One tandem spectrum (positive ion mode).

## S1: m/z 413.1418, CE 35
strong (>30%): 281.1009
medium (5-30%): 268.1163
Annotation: C15H20N6O8, seen as [M+H]+; assigned to N6-Threonylcarbamoyladenosine, CC(O)C(NC(=O)Nc1ncnc2c1ncn2C1OC(CO)C(O)C1O)C(=O)O. tR 950 s.
Candidates for C15H20N6O8 [M+H]+, with the chance of each: N6-Threonylcarbamoyladenosine, CC(O)C(NC(=O)Nc1ncnc2c1ncn2C1OC(CO)C(O)C1O)C(=O)O, p=100%; something else, p=0%

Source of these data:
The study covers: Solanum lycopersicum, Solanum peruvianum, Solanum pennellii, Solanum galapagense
MS platform: LTQ-FT (Thermo Fisher Scientific)
Run details: cultivar: LA3858; tissue: fruit; organism: Solanum peruvianum
Study: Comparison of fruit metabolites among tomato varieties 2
